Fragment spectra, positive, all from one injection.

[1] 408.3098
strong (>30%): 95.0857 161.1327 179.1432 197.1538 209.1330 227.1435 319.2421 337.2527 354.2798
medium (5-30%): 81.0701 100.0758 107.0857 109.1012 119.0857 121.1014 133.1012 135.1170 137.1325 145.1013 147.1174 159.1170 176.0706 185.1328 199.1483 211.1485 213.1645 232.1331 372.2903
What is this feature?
Ion C24H42NO4+, likely [M+H]+ of C24H41NO4; structure open. (p = 0.75). Retention time: 3.5 min.
Peaks: 81.0701: C6H9+; 95.0857: C7H11+; 100.0758: C5H10NO+; 107.0857: C8H11+; 109.1012: C8H13+; 119.0857: C9H11+; 121.1014: C9H13+; 133.1012: C10H13+; 135.1170: C10H15+; 137.1325: C10H17+; 145.1013: C11H13+; 147.1174: C11H15+; 159.1170: C12H15+; 161.1327: C12H17+; 176.0706: C10H10NO2+; 179.1432: C12H19O+; 185.1328: C14H17+; 197.1538: C12H21O2+; 199.1483: C15H19+; 209.1330: C16H17+ (loss of C8H25NO4); 211.1485: C16H19+ (loss of C8H23NO4); 213.1645: C16H21+ (loss of C8H21NO4); 319.2421: C24H31+ (loss of H11NO4); 337.2527: C24H33O+ (loss of H9NO3); 354.2798: C24H36NO+ (loss of 3 H2O); 372.2903: C24H38NO2+ (loss of 2 H2O)
Possible structures (probability): CC(CCC(N)=O)C1CCC2C3C(O)CC4CC(O)CCC4(C)C3CC(O)C12C as [M+H]+ 0.25; Apocholic acid, CC(CCC(=O)O)C1CCC2=C3CCC4CC(O)CCC4(C)C3CC(O)C21C as [M+NH4]+ 0.05; 3a,7k-chenodeoxy-cholic-acid, CC(CCC(=O)O)C1CCC2C3C(=O)CC4CC(O)CCC4(C)C3CCC12C as [M+NH4]+ 0.04; none of these 0.66

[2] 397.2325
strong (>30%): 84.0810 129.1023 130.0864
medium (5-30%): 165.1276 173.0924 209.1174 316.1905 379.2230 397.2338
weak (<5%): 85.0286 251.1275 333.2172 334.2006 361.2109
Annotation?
Ion C20H33N2O6+, likely [M+H]+ of C20H32N2O6; structure open. (p = 0.91). Retention time: 3.6 min.
Peaks: 84.0810: C5H10N+; 85.0286: C4H5O2+; 129.1023: C6H13N2O+; 130.0864: C6H12NO2+; 165.1276: C11H17O+; 173.0924: C7H13N2O3+; 209.1174: C12H17O3+ (loss of C8H16N2O3); 251.1275: C14H19O4+ (loss of C6H14N2O2); 316.1905: C19H26NO3+ (loss of CH7NO3); 333.2172: C19H29N2O3+ (loss of CH2O2 + H2O); 379.2230: C20H31N2O5+ (loss of H2O); 397.2338: C20H33N2O6+ (precursor)

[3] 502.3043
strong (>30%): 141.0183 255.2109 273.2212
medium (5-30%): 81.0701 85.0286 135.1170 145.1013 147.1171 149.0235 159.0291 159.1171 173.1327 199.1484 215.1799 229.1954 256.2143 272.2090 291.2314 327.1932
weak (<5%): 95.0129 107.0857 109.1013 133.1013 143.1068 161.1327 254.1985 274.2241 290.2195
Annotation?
Ion C25H44NO9+, likely [M+NH4]+ of C25H40O9; structure open. (p = 0.97). Retention time: 3.5 min.
Peaks: 81.0701: C6H9+; 85.0286: C4H5O2+; 95.0129: C5H3O2+; 107.0857: C8H11+; 109.1013: C8H13+; 133.1013: C10H13+; 135.1170: C10H15+; 141.0183: C6H5O4+; 143.1068: C8H15O2+; 145.1013: C11H13+; 147.1171: C11H15+; 149.0235: C8H5O3+; 159.0291: C6H7O5+; 159.1171: C12H15+; 161.1327: C12H17+; 173.1327: C13H17+; 199.1484: C15H19+; 215.1799: C16H23+; 229.1954: C17H25+; 255.2109: C19H27+; 273.2212: C19H29O+; 291.2314: C19H31O2+

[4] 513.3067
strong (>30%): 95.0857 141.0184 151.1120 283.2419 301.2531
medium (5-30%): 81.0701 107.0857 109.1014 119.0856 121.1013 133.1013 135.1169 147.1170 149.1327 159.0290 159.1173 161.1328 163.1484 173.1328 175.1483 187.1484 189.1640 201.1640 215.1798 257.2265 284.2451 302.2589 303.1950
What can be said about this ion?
Ion C27H45O9+, likely [M+H]+ of C27H44O9; structure open. Likely class: Steroids and steroid derivatives. (p = 0.98). Retention time: 3.9 min.
Peaks: 81.0701: C6H9+; 95.0857: C7H11+; 107.0857: C8H11+; 109.1014: C8H13+; 119.0856: C9H11+; 121.1013: C9H13+; 133.1013: C10H13+; 135.1169: C10H15+; 141.0184: C6H5O4+; 147.1170: C11H15+; 149.1327: C11H17+; 151.1120: C10H15O+; 159.0290: C6H7O5+; 159.1173: C12H15+; 161.1328: C12H17+; 163.1484: C12H19+; 173.1328: C13H17+; 175.1483: C13H19+; 187.1484: C14H19+; 189.1640: C14H21+; 201.1640: C15H21+; 215.1798: C16H23+; 257.2265: C19H29+; 283.2419: C21H31+; 301.2531: C21H33O+; 303.1950: C19H27O3+

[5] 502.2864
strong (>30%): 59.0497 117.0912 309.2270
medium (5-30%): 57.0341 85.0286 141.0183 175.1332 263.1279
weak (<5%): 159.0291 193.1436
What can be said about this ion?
Ion C21H44NO12+, likely [M+NH4]+ of C21H40O12; structure open. (p = 0.99). Retention time: 2.6 min.
Peaks: 57.0341: C3H5O+; 59.0497: C3H7O+; 85.0286: C4H5O2+; 117.0912: C6H13O2+; 141.0183: C6H5O4+; 159.0291: C6H7O5+; 175.1332: C9H19O3+; 263.1279: C15H19O4+; 309.2270: C15H33O6+ (loss of C6H11NO6)

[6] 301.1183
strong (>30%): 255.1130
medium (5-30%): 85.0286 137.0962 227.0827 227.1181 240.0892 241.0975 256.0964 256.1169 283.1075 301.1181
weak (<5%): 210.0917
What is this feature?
Ion C16H17N2O4+, likely [M+H]+ of C16H16N2O4; structure open. (p = 0.82). Retention time: 2.7 min.
Peaks: 85.0286: C4H5O2+; 137.0962: C9H13O+ (loss of C7H4N2O3); 227.0827: C13H11N2O2+ (loss of C3H6O2); 227.1181: C14H15N2O+ (loss of C2H2O3); 241.0975: C14H13N2O2+ (loss of C2H4O2); 255.1130: C15H15N2O2+ (loss of CH2O2); 256.0964: C15H14NO3+ (loss of CH3NO); 283.1075: C16H15N2O3+ (loss of H2O); 301.1181: C16H17N2O4+ (precursor)
Possible structures for C16H16N2O4 [M+H]+ (probability): C=CC1=C(C)C(=CC2=C(C)C(=CCC(=O)O)C(=O)N2)NC1=O (in silico) 0.05; C=CC1=C(C)C(=O)NC1=CC1=C(C)C(=CCC(=O)O)C(=O)N1 (in silico) 0.05; none of these 0.90

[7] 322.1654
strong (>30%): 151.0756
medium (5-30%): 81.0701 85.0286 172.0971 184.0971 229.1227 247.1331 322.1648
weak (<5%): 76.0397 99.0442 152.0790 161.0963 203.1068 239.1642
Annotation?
The ion is C17H24NO5+. (p = 1.00). Retention time: 3.2 min.
Peaks: 81.0701: C6H9+; 85.0286: C4H5O2+; 151.0756: C9H11O2+ (loss of C8H13NO3); 172.0971: C8H14NO3+ (loss of C9H10O2); 184.0971: C9H14NO3+ (loss of C8H10O2); 229.1227: C15H17O2+ (loss of C2H7NO3); 247.1331: C15H19O3+ (loss of C2H5NO2); 322.1648: C17H24NO5+ (precursor)

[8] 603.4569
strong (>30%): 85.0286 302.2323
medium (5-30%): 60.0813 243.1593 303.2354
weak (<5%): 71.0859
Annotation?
The ion is C32H63N2O8+. (p = 0.97). Retention time: 3.5 min.
Peaks: 60.0813: C3H10N+; 85.0286: C4H5O2+; 243.1593: C13H23O4+; 302.2323: C16H32NO4+

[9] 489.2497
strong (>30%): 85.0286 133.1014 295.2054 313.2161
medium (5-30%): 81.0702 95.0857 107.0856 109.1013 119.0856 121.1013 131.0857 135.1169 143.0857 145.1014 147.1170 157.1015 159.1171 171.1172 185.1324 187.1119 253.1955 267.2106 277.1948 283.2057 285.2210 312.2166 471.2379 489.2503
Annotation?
The ion is C27H37O8+. Likely class: Steroids and steroid derivatives. (p = 0.99). Retention time: 3.0 min.
Peaks: 81.0702: C6H9+; 85.0286: C4H5O2+; 95.0857: C7H11+; 107.0856: C8H11+; 109.1013: C8H13+; 119.0856: C9H11+; 121.1013: C9H13+; 131.0857: C10H11+; 133.1014: C10H13+; 135.1169: C10H15+; 143.0857: C11H11+; 145.1014: C11H13+; 147.1170: C11H15+; 157.1015: C12H13+; 159.1171: C12H15+; 171.1172: C13H15+; 185.1324: C14H17+; 187.1119: C13H15O+; 253.1955: C19H25+; 267.2106: C20H27+; 277.1948: C21H25+; 283.2057: C20H27O+; 285.2210: C20H29O+; 295.2054: C21H27O+ (loss of C6H10O7); 313.2161: C21H29O2+ (loss of C6H8O6); 471.2379: C27H35O7+ (loss of H2O); 489.2503: C27H37O8+ (precursor)
Possible structures (probability): CC12CC(=O)C3C(CCC4CC(O)CCC43C)C1CCC2C(=O)COC1OC(C(=O)O)C(O)C(O)C1O as [M+H-2H2O]+ 0.13; C#CC1(OC2OC(C(=O)O)C(O)C(O)C2O)CCC2C3CCC4=CC(=O)CCC4C3CCC21CC as [M+H]+ 0.03; CC12CC(=O)C3C(CCC4CC(OC5OC(C(=O)O)C(O)C(O)C5O)CCC43C)C1CCC2C(=O)CO as [M+H-2H2O]+ 0.03; none of these 0.81

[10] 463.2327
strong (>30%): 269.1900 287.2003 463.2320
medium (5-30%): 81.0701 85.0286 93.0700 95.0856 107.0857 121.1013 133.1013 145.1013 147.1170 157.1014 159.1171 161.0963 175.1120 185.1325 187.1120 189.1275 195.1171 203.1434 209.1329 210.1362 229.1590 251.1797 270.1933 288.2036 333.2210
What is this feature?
Ion C25H35O8+, likely [M+H]+ of C25H34O8; structure open. (p = 0.75). Retention time: 3.4 min.
Peaks: 81.0701: C6H9+; 85.0286: C4H5O2+; 93.0700: C7H9+; 95.0856: C7H11+; 107.0857: C8H11+; 121.1013: C9H13+; 133.1013: C10H13+; 145.1013: C11H13+; 147.1170: C11H15+; 157.1014: C12H13+; 159.1171: C12H15+; 161.0963: C11H13O+; 175.1120: C12H15O+; 185.1325: C14H17+; 187.1120: C13H15O+; 189.1275: C13H17O+; 195.1171: C15H15+; 203.1434: C14H19O+; 209.1329: C16H17+; 229.1590: C16H21O+; 251.1797: C19H23+; 269.1900: C19H25O+ (loss of C6H10O7); 287.2003: C19H27O2+ (loss of C6H8O6); 333.2210: C24H29O+ (loss of CH6O7); 463.2320: C25H35O8+ (precursor)
Possible structures for C25H34O8 [M+H]+ (probability): 6-dehydrotestosterone 17-glucosiduronic acid, CC12CCC(=O)C=C1C=CC1C2CCC2(C)C(OC3OC(C(=O)O)C(O)C(O)C3O)CCC12 0.07; CC12CCC3C(CC=C4C=C(OC5OC(C(=O)O)C(O)C(O)C5O)CCC43C)C1CCC2=O 0.05; none of these 0.88

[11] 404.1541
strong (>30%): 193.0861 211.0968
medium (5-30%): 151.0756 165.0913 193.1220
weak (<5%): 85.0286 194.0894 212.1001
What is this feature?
The ion is C17H26NO10+. (p = 1.00). Retention time: 2.8 min.
Peaks: 151.0756: C9H11O2+; 165.0913: C10H13O2+; 193.0861: C11H13O3+; 193.1220: C12H17O2+; 211.0968: C11H15O4+ (loss of C6H11NO6)

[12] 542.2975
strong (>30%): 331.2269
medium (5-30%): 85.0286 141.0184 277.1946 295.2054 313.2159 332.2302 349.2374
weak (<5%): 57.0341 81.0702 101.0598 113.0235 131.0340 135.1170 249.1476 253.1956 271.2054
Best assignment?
Ion C27H44NO10+, likely [M+NH4]+ of C27H40O10; structure open. (p = 0.93). Retention time: 3.5 min.
Peaks: 57.0341: C3H5O+; 85.0286: C4H5O2+; 101.0598: C5H9O2+; 141.0184: C6H5O4+; 253.1956: C19H25+; 277.1946: C21H25+; 295.2054: C21H27O+; 313.2159: C21H29O2+; 331.2269: C21H31O3+; 349.2374: C21H33O4+ (loss of C6H11NO6)
Possible structures for C27H40O10 [M+NH4]+ (probability): CC12CC(=O)C3C(CCC4CC(O)CCC43C)C1CCC2C(=O)COC1OC(C(=O)O)C(O)C(O)C1O 0.07; CC12CC(=O)C3C(CCC4CC(OC5OC(C(=O)O)C(O)C(O)C5O)CCC43C)C1CCC2C(=O)CO 0.06; none of these 0.87

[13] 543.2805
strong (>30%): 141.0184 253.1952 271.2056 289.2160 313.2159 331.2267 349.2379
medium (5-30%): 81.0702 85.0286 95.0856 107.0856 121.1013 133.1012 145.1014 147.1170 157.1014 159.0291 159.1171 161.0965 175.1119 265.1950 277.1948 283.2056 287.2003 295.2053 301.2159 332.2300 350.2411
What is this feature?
Ion C27H43O11+, likely [M+H]+ of C27H42O11; structure open. Likely class: Steroids and steroid derivatives. (p = 0.90). Retention time: 3.1 min.
Peaks: 81.0702: C6H9+; 85.0286: C4H5O2+; 95.0856: C7H11+; 107.0856: C8H11+; 121.1013: C9H13+; 133.1012: C10H13+; 141.0184: C6H5O4+; 145.1014: C11H13+; 147.1170: C11H15+; 157.1014: C12H13+; 159.0291: C6H7O5+; 159.1171: C12H15+; 161.0965: C11H13O+; 175.1119: C12H15O+; 253.1952: C19H25+; 265.1950: C20H25+; 271.2056: C19H27O+; 277.1948: C21H25+; 283.2056: C20H27O+; 287.2003: C19H27O2+; 289.2160: C19H29O2+; 295.2053: C21H27O+; 301.2159: C20H29O2+; 313.2159: C21H29O2+; 331.2267: C21H31O3+; 349.2379: C21H33O4+ (loss of C6H10O7)
Possible structures for C27H42O11 [M+H]+ (probability): CC12CCC(OC3OC(C(=O)O)C(O)C(O)C3O)CC1CCC1C2C(=O)CC2(C)C1CCC2(O)C(O)CO 0.16; Cortolone-3-glucuronide, CC12CC(OC3OC(C(=O)O)C(O)C(O)C3O)CCC1CCC1C2C(=O)CC2(C)C1CCC2(O)C(O)CO 0.07; CC12CCC(O)CC1CCC1C2C(O)CC2(C)C1CCC2(O)C(=O)COC1OC(C(=O)O)C(O)C(O)C1O 0.04; none of these 0.73

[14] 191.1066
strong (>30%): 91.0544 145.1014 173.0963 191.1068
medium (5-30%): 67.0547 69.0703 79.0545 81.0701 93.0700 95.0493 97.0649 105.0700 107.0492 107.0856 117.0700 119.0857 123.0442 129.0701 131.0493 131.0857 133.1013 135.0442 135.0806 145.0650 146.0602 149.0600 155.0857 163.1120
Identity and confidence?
[M+H]+ of C12H14O2; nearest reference CCC=Cc1oc(O)c2c1CCC=C2, or a close isomer. Retention time: 2.9 min.
Peaks: 67.0547: C5H7+ (loss of C7H8O2); 79.0545: C6H7+ (loss of C6H8O2); 81.0701: C6H9+ (loss of C6H6O2); 91.0544: C7H7+ (loss of C5H8O2); 93.0700: C7H9+ (loss of C5H6O2); 95.0493: C6H7O+ (loss of C6H8O); 105.0700: C8H9+ (loss of C4H6O2); 107.0492: C7H7O+ (loss of C5H8O); 107.0856: C8H11+ (loss of C4H4O2); 117.0700: C9H9+ (loss of C3H6O2); 119.0857: C9H11+ (loss of C3H4O2); 129.0701: C10H9+ (loss of C2H6O2); 131.0493: C9H7O+ (loss of C3H8O); 131.0857: C10H11+ (loss of C2H4O2); 135.0442: C8H7O2+ (loss of C4H8); 145.0650: C10H9O+ (loss of C2H6O); 145.1014: C11H13+ (loss of CH2O2); 149.0600: C9H9O2+ (loss of C3H6); 155.0857: C12H11+ (loss of 2 H2O); 163.1120: C11H15O+ (loss of CO); 173.0963: C12H13O+ (loss of H2O); 191.1068: C12H15O2+ (precursor)

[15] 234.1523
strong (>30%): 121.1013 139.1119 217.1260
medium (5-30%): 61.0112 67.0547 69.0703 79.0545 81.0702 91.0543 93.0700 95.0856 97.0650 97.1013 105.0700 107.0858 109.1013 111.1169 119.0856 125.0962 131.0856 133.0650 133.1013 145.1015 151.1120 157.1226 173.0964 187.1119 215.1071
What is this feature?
Ion formula probably C11H24NO2S+. (p = 0.56). Retention time: 3.2 min.
Peaks: 61.0112: C2H5S+ (loss of C9H19NO2); 67.0547: C5H7+ (loss of C6H17NO2S); 69.0703: C5H9+ (loss of C6H15NO2S); 79.0545: C6H7+ (loss of C5H17NO2S); 81.0702: C6H9+ (loss of C5H15NO2S); 91.0543: C7H7+ (loss of C4H17NO2S); 93.0700: C7H9+ (loss of C4H15NO2S); 95.0856: C7H11+ (loss of C4H13NO2S); 97.0650: C6H9O+ (loss of C5H15NOS); 97.1013: C7H13+ (loss of C4H11NO2S); 105.0700: C8H9+ (loss of C3H15NO2S); 107.0858: C8H11+ (loss of C3H13NO2S); 109.1013: C8H13+ (loss of C3H11NO2S); 111.1169: C8H15+ (loss of C3H9NO2S); 119.0856: C9H11+ (loss of C2H13NO2S); 121.1013: C9H13+ (loss of C2H11NO2S); 125.0962: C8H13O+ (loss of C3H11NOS); 133.1013: C10H13+ (loss of CH11NO2S); 139.1119: C9H15O+ (loss of C2H9NOS); 151.1120: C10H15O+ (loss of CH9NOS); 157.1226: C9H17O2+ (loss of C2H7NS); 217.1260: C11H21O2S+ (loss of NH3)

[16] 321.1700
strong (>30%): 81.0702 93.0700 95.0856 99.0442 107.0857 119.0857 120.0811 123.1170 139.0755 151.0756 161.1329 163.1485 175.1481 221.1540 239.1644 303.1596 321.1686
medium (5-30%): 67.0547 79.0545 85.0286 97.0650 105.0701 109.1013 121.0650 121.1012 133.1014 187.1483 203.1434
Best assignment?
Formula C18H24O5 ([M+H]+), rings plus double bonds: 7. No structure assigned. Retention time: 3.2 min.
Peaks: 67.0547: C5H7+; 79.0545: C6H7+; 81.0702: C6H9+; 85.0286: C4H5O2+; 93.0700: C7H9+; 95.0856: C7H11+; 97.0650: C6H9O+; 99.0442: C5H7O2+; 105.0701: C8H9+; 107.0857: C8H11+; 109.1013: C8H13+; 119.0857: C9H11+; 121.0650: C8H9O+; 121.1012: C9H13+; 123.1170: C9H15+ (loss of C9H10O5); 133.1014: C10H13+ (loss of C8H12O5); 139.0755: C8H11O2+ (loss of C10H14O3); 151.0756: C9H11O2+ (loss of C9H14O3); 161.1329: C12H17+ (loss of C6H8O5); 163.1485: C12H19+ (loss of C6H6O5); 175.1481: C13H19+ (loss of C5H6O5); 187.1483: C14H19+ (loss of C4H6O5); 203.1434: C14H19O+ (loss of C4H6O4); 221.1540: C14H21O2+ (loss of C4H4O3); 239.1644: C14H23O3+ (loss of C4H2O2); 303.1596: C18H23O4+ (loss of H2O); 321.1686: C18H25O5+ (precursor)

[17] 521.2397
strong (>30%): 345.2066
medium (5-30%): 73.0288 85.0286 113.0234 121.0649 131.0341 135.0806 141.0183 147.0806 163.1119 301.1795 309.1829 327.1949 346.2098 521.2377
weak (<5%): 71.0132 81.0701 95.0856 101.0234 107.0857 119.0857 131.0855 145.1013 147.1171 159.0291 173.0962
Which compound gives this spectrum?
Ion C27H37O10+, likely [M+H]+ of C27H36O10; structure open. Likely class: Steroids and steroid derivatives. (p = 0.98). Retention time: 3.2 min.
Peaks: 71.0132: C3H3O2+; 73.0288: C3H5O2+; 85.0286: C4H5O2+; 113.0234: C5H5O3+; 121.0649: C8H9O+; 131.0341: C5H7O4+; 135.0806: C9H11O+; 141.0183: C6H5O4+; 147.0806: C10H11O+; 159.0291: C6H7O5+; 163.1119: C11H15O+; 173.0962: C12H13O+; 301.1795: C19H25O3+; 327.1949: C21H27O3+ (loss of C6H10O7); 345.2066: C21H29O4+ (loss of C6H8O6); 521.2377: C27H37O10+ (precursor)
Possible structures for C27H36O10 [M+H]+ (probability): CC12CCC(=O)C=C1CCC1C2C(=O)CC2(C)C(C(=O)COC3OC(C(=O)O)C(O)C(O)C3O)CCC12 (in silico) 0.09; CC12CCC(=O)C=C1C(=O)CC1C2CCC2(C)C(C(=O)COC3OC(C(=O)O)C(O)C(O)C3O)CCC12 0.03; CC12CCC(=O)C=C1CCC1C2C(=O)CC2(C)C(C(=O)COC(=O)C(O)C(O)C(O)C(O)C=O)CCC12 (in silico) 0.03; none of these 0.85

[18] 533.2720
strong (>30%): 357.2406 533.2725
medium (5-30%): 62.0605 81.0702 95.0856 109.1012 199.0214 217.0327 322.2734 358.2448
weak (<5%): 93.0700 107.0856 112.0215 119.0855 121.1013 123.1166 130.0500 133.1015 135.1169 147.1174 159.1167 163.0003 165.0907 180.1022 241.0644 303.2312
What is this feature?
Ion C27H42NaO9+, likely [M+Na]+ of C27H42O9; structure open. (p = 0.99). Retention time: 3.7 min.
Peaks: 81.0702: C6H9+; 95.0856: C7H11+; 107.0856: C8H11+; 109.1012: C8H13+; 121.1013: C9H13+; 135.1169: C10H15+; 199.0214: C6H8NaO6+; 217.0327: C6H10NaO7+; 357.2406: C21H34NaO3+ (loss of C6H8O6); 533.2725: C27H42NaO9+ (precursor)
Possible structures for C27H42O9 [M+Na]+ (probability): 17alpha-hydroxypregnanolone glucuronide, CC(=O)C1(O)CCC2C3CCC4CC(OC5OC(C(=O)O)C(O)C(O)C5O)CCC4(C)C3CCC21C 0.06; CC12CCC(O)CC1CCC1C2CCC2(C)C(C(=O)COC3OC(C(=O)O)C(O)C(O)C3O)CCC12 0.04; CC12CCC(OC3OC(C(=O)O)C(O)C(O)C3O)CC1CCC1C2CCC2(C)C(C(=O)CO)CCC12 0.04; none of these 0.86

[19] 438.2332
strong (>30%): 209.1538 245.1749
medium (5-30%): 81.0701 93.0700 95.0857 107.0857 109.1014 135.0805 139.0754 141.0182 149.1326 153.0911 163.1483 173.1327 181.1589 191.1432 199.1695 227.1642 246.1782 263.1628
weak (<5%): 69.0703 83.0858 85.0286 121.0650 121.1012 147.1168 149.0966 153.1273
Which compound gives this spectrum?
Ion C19H36NO10+, likely [M+NH4]+ of C19H32O10; structure open. (p = 0.98). Retention time: 3.7 min.
Peaks: 69.0703: C5H9+; 81.0701: C6H9+; 83.0858: C6H11+; 85.0286: C4H5O2+; 93.0700: C7H9+; 95.0857: C7H11+; 107.0857: C8H11+; 109.1014: C8H13+; 121.1012: C9H13+; 135.0805: C9H11O+; 139.0754: C8H11O2+; 141.0182: C6H5O4+; 147.1168: C11H15+; 149.1326: C11H17+; 153.0911: C9H13O2+; 153.1273: C10H17O+; 163.1483: C12H19+; 173.1327: C13H17+; 181.1589: C12H21O+; 191.1432: C13H19O+; 199.1695: C12H23O2+; 209.1538: C13H21O2+; 227.1642: C13H23O3+; 245.1749: C13H25O4+ (loss of C6H11NO6)

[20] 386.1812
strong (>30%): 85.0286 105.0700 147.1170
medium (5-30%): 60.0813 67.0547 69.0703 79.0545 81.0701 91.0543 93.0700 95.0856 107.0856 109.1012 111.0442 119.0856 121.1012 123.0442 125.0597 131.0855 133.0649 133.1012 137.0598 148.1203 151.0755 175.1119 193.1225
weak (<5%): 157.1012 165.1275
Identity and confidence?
Ion C18H28NO8+, likely [M+NH4]+ of C18H24O8; structure open. (p = 0.98). Retention time: 3.7 min.
Peaks: 67.0547: C5H7+; 69.0703: C5H9+; 79.0545: C6H7+; 81.0701: C6H9+; 85.0286: C4H5O2+; 91.0543: C7H7+; 93.0700: C7H9+; 95.0856: C7H11+; 105.0700: C8H9+; 107.0856: C8H11+; 109.1012: C8H13+; 111.0442: C6H7O2+; 119.0856: C9H11+; 121.1012: C9H13+; 123.0442: C7H7O2+; 125.0597: C7H9O2+; 131.0855: C10H11+; 133.0649: C9H9O+; 133.1012: C10H13+; 137.0598: C8H9O2+; 147.1170: C11H15+; 151.0755: C9H11O2+; 157.1012: C12H13+; 175.1119: C12H15O+; 193.1225: C12H17O2+ (loss of C6H11NO6)

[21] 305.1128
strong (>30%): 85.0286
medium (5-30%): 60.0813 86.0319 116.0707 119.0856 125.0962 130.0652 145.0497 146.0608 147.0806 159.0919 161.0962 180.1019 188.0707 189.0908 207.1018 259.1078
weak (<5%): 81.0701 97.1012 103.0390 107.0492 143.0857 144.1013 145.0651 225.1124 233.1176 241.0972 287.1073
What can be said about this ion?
C15H17N2O5+ fits the precursor and fragments; [M+H]+ of C15H16N2O5. Structure not assigned. Retention time: 2.6 min.
Peaks: 60.0813: C3H10N+; 81.0701: C6H9+; 85.0286: C4H5O2+; 97.1012: C7H13+; 103.0390: C4H7O3+; 116.0707: C5H10NO2+ (loss of C10H7NO3); 119.0856: C9H11+ (loss of C6H6N2O5); 125.0962: C8H13O+ (loss of C7H4N2O4); 130.0652: C9H8N+ (loss of C6H9NO5); 145.0497: C6H9O4+ (loss of C9H8N2O); 145.0651: C10H9O+ (loss of C5H8N2O4); 146.0608: C9H8NO+ (loss of C6H9NO4); 147.0806: C10H11O+ (loss of C5H6N2O4); 159.0919: C10H11N2+ (loss of C5H6O5); 161.0962: C11H13O+ (loss of C4H4N2O4); 180.1019: C10H14NO2+ (loss of C5H3NO3); 188.0707: C11H10NO2+ (loss of C4H7NO3); 189.0908: C12H13O2+ (loss of C3H4N2O3); 207.1018: C12H15O3+ (loss of C3H2N2O2); 259.1078: C14H15N2O3+ (loss of CH2O2)

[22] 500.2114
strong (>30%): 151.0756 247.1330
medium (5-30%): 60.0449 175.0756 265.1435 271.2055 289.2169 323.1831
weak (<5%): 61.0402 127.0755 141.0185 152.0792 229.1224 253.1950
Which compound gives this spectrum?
Ion C23H34NO11+, likely [M+NH4]+ of C23H30O11; structure open. (p = 0.99). Retention time: 2.9 min.
Peaks: 151.0756: C9H11O2+; 175.0756: C11H11O2+; 247.1330: C15H19O3+; 253.1950: C19H25+; 265.1435: C15H21O4+; 271.2055: C19H27O+; 289.2169: C19H29O2+

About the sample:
Species: Homo sapiens
Mass spectrometer: Q Exactive
Material: urine
Clinical group: healthy
Method: C18 positive ESI, Q Exactive
Extract: methanol
Project: Amerindians UrbanizationGradient
